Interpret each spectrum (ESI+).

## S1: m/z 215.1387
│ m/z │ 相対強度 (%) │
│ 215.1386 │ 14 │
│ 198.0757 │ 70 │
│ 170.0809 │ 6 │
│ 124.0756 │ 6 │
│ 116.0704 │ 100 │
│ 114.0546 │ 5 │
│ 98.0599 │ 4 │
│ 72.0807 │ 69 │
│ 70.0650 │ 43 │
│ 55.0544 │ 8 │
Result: Ion C10H19N2O3+, likely [M+H]+ of C10H18N2O3; structure open. Likely class: Carboxylic acids and derivatives. Elutes at 88 s.
Candidates for C10H18N2O3 [M+H]+, with the chance of each: Valylproline, CC(C)C(N)C(=O)N1CCCC1C(=O)O: 0.26; none of these: 0.74
Peak formulas, by exact mass: m/z 55.0544 C4H7+; m/z 70.0650 C4H8N+; m/z 72.0807 C4H10N+; m/z 98.0599 C5H8NO+; m/z 114.0546 C5H8NO2+; m/z 116.0704 C5H10NO2+ (loss of C5H9NO); m/z 124.0756 C7H10NO+ (loss of C3H9NO2); m/z 170.0809 C8H12NO3+ (loss of C2H7N); m/z 215.1386 precursor

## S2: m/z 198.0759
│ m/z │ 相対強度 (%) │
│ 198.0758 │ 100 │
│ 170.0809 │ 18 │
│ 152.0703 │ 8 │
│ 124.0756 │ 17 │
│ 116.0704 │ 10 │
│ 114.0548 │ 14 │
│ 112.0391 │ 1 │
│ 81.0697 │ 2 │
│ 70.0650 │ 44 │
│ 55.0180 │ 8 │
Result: Composition C9H12NO4+; not identified further. Likely class: Carboxylic acids and derivatives. Elutes at 87 s.
Peak formulas, by exact mass: m/z 55.0180 C3H3O+; m/z 70.0650 C4H8N+; m/z 81.0697 C6H9+; m/z 114.0548 C5H8NO2+ (loss of C4H4O2); m/z 116.0704 C5H10NO2+ (loss of C4H2O2); m/z 124.0756 C7H10NO+ (loss of C2H2O3); m/z 152.0703 C8H10NO2+ (loss of CH2O2); m/z 170.0809 C8H12NO3+ (loss of CO); m/z 198.0758 precursor

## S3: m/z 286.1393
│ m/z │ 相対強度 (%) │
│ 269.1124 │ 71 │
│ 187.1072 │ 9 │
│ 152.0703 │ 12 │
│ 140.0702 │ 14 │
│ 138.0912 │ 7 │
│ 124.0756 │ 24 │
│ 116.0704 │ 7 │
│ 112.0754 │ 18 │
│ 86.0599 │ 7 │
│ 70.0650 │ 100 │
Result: Best ion formula, uncertain: C12H20N3O5+. Elutes at 88 s.
Peak formulas, by exact mass: m/z 70.0650 C4H8N+; m/z 86.0599 C4H8NO+; m/z 112.0754 C6H10NO+; m/z 116.0704 C5H10NO2+; m/z 124.0756 C7H10NO+; m/z 138.0912 C8H12NO+; m/z 140.0702 C7H10NO2+; m/z 152.0703 C8H10NO2+; m/z 187.1072 C8H15N2O3+ (loss of C4H5NO2); m/z 269.1124 C12H17N2O5+ (loss of NH3)

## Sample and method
Species: Mus musculus
Acquired on: Q Exactive
Sample: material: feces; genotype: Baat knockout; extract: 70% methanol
Dataset: BAAT knockout mouse metabolome
Keywords: Mouse, bile acid, BAAT
Accession: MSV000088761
